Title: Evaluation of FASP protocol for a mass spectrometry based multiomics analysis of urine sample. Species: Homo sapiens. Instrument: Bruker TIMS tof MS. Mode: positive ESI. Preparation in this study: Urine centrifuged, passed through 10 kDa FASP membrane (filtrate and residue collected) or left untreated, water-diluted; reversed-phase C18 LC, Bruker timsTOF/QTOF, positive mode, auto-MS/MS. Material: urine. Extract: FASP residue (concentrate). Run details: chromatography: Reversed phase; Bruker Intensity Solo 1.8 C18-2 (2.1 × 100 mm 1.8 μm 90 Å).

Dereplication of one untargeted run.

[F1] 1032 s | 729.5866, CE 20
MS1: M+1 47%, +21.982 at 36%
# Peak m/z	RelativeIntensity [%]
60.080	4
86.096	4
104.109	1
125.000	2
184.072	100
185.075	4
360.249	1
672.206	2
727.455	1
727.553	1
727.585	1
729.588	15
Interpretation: SM 36:2;O2, C41H81N2O6P, [M+H]+; sphingomyelin by its class-specific fragments. Sum composition; the individual chains are not resolved.
Annotated peaks: 86.096 C5H12N+ | 184.072 C5H15NO4P+

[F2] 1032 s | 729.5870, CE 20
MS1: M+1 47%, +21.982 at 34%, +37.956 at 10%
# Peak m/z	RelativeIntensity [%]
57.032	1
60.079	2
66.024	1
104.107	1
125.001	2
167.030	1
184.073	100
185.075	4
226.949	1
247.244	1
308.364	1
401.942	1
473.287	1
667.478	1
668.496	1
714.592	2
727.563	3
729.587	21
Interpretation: SM 36:2;O2, C41H81N2O6P, [M+H]+; sphingomyelin by its class-specific fragments.
Annotated peaks: 184.073 C5H15NO4P+ | 729.587 C41H82N2O6P+ (precursor)

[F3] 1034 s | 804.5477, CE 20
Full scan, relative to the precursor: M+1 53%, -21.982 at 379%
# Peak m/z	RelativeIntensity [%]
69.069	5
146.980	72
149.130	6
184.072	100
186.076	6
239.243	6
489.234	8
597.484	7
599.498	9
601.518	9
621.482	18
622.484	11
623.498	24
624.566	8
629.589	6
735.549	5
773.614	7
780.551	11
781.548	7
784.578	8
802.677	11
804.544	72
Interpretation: No annotation.

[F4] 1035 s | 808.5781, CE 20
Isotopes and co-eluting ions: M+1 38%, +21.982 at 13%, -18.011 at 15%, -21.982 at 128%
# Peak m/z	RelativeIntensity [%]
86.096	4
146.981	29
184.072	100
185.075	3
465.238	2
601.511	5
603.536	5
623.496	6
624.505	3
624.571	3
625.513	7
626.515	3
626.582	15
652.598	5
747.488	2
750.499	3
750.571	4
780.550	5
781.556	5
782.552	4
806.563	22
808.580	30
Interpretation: Composition C44H84NNaO8P+; not identified further. Class: Glycerophospholipids. Another ion of the same compound would help confirm this. Estimated probability 0.92.
Annotated peaks: 146.981 C2H5NaO4P+ | 626.582 C40H77NNaO2+ | 652.598 C42H79NNaO2+ | 780.550 C42H80NNaO8P+ | 808.580 C44H84NNaO8P+ (precursor)

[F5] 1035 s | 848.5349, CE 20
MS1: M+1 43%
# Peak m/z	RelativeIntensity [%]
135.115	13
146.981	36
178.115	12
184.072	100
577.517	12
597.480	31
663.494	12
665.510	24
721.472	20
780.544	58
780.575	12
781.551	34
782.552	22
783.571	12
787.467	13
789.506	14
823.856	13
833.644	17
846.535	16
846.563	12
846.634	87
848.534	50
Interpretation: No annotation.

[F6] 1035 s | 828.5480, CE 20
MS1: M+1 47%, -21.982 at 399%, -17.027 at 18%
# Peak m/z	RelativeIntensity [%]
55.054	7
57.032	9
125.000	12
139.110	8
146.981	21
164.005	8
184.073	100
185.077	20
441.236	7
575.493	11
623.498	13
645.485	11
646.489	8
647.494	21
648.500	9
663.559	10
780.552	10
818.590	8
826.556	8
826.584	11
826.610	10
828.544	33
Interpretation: Composition C46H80NNaO8P+; not identified further. Class: Glycerophospholipids. Another ion of the same compound would help confirm this. Estimated probability 0.95.
Annotated peaks: 55.054 C4H7+ | 139.110 C9H15O+ | 146.981 C2H5NaO4P+ | 441.236 C21H39NaO6P+ | 646.489 C37H70NNaO4P+ | 780.552 C44H79NO8P+ | 828.544 C46H80NNaO8P+ (precursor)

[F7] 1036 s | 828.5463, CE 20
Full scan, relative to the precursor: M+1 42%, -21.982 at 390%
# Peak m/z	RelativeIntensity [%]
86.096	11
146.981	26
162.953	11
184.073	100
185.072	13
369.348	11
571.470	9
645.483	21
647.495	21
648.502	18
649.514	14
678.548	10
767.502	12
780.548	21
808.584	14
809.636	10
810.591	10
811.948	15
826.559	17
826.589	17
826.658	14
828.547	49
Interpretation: Composition C46H80NNaO8P+; not identified further. Another ion of the same compound would help confirm this. Estimated probability 0.95.
Annotated peaks: 86.096 C5H12N+ | 146.981 C2H5NaO4P+ | 571.470 C37H63O4+ | 647.495 C34H73NaO7P+ | 828.547 C46H80NNaO8P+ (precursor)

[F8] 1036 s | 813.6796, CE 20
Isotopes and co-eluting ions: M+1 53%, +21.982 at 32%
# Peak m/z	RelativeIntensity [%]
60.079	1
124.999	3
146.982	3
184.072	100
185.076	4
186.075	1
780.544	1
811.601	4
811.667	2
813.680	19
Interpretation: [M+H]+ of SM 42:2;O2, C47H93N2O6P. Estimated probability 0.95.
Annotated peaks: 184.072 C5H15NO4P+ | 813.680 C47H94N2O6P+ (precursor)

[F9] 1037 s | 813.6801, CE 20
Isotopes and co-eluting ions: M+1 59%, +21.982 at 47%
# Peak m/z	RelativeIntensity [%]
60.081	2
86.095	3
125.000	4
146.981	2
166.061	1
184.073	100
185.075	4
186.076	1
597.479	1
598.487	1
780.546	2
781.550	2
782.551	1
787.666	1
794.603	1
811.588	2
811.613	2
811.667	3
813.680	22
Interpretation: [M+H]+ of SM 42:2;O2, C47H93N2O6P. Estimated probability 0.96.
Annotated peaks: 184.073 C5H15NO4P+ | 813.680 C47H94N2O6P+ (precursor)

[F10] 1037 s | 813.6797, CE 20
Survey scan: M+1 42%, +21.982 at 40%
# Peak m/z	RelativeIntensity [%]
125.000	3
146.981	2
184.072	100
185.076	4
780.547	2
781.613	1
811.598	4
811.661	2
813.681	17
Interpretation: [M+H]+ of SM 42:2;O2, C47H93N2O6P. Estimated probability 0.95.
Annotated peaks: 184.072 C5H15NO4P+ | 813.681 C47H94N2O6P+ (precursor)

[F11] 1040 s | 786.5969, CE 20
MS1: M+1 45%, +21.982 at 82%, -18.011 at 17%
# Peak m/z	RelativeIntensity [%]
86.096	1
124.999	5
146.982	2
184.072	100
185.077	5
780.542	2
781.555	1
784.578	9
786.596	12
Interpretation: Composition C44H85NO8P+; not identified further. Class: Glycerophospholipids. Estimated probability 1.00.
Annotated peaks: 124.999 C2H6O4P+ | 184.072 C5H15NO4P+ | 786.596 C44H85NO8P+ (precursor)

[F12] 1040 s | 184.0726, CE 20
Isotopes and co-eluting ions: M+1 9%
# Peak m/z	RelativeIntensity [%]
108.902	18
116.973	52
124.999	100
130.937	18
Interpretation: Composition C5H15NO4P+; not identified further. May be an in-source fragment. Estimated probability 0.98.
Annotated peaks: 124.999 C2H6O4P+

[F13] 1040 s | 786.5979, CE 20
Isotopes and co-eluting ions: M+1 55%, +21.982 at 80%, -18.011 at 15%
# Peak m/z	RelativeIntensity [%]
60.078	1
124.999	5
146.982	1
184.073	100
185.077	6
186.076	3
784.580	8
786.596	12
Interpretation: Fragments are those of a phosphatidylcholine. Mass fits PC 36:2, C44H84NO8P, as [M+H]+.
Annotated peaks: 124.999 C2H6O4P+ | 184.073 C5H15NO4P+ | 786.596 C44H85NO8P+ (precursor)

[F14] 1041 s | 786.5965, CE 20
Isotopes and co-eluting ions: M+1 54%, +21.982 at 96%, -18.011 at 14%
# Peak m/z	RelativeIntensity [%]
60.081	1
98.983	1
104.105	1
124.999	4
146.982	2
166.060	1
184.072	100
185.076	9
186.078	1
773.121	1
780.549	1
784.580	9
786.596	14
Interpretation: Fragments are those of a phosphatidylcholine. Mass fits PC 36:2, C44H84NO8P, as [M+H]+.
Annotated peaks: 184.072 C5H15NO4P+ | 786.596 C44H85NO8P+ (precursor)

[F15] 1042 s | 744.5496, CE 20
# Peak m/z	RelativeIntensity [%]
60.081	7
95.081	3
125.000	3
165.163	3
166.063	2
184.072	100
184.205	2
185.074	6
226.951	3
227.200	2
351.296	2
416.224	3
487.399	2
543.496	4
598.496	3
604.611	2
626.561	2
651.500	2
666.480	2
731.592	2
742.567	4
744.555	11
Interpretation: Likely formula C41H78NO8P ([M+H]+, ion C41H79NO8P+). Estimated probability 0.94.
Annotated peaks: 60.081 C3H10N+ | 184.072 C5H15NO4P+ | 744.555 C41H79NO8P+ (precursor)

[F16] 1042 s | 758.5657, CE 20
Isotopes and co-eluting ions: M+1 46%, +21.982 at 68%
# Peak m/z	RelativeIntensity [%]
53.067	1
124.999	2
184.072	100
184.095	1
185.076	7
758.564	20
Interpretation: PC 34:2, C42H80NO8P, [M+H]+; phosphatidylcholine by its class-specific fragments. Only the total of carbons and double bonds is known.
Annotated peaks: 184.072 C5H15NO4P+ | 758.564 C42H81NO8P+ (precursor)

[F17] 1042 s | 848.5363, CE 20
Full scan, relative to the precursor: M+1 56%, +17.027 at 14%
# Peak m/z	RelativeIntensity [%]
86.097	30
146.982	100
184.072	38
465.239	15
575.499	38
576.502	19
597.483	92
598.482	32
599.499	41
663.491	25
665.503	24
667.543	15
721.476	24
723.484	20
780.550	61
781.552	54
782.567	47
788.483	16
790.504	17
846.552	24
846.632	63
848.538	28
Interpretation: No annotation.

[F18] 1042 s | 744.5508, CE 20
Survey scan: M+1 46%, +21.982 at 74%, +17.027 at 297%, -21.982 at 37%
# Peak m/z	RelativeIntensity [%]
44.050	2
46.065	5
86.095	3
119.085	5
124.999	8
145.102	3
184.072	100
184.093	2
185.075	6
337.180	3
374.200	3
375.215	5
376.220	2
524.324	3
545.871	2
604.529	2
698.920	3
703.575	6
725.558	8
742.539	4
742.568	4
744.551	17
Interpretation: Composition C41H79NO8P+; not identified further. Class: Glycerophospholipids. Estimated probability 1.00.
Annotated peaks: 46.065 C2H8N+ | 119.085 C9H11+ | 124.999 C2H6O4P+ | 184.072 C5H15NO4P+ | 375.215 C22H31O5+ | 744.551 C41H79NO8P+ (precursor)

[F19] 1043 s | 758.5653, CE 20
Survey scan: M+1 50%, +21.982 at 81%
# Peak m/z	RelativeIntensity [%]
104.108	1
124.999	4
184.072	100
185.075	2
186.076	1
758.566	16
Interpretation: Lipid: PC 34:2 (C42H80NO8P, [M+H]+). Only the total of carbons and double bonds is known.
Annotated peaks: 124.999 C2H6O4P+ | 184.072 C5H15NO4P+ | 758.566 C42H81NO8P+ (precursor)

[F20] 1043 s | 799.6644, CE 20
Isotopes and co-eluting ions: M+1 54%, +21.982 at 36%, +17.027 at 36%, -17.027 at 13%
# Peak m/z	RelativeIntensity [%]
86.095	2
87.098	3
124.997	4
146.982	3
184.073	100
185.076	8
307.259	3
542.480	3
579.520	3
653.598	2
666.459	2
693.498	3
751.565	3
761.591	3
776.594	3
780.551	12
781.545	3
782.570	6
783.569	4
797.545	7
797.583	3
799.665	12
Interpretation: [M+H]+ of SM 41:2;O2, C46H91N2O6P. Estimated probability 0.94.
Annotated peaks: 184.073 C5H15NO4P+ | 799.665 C46H92N2O6P+ (precursor)
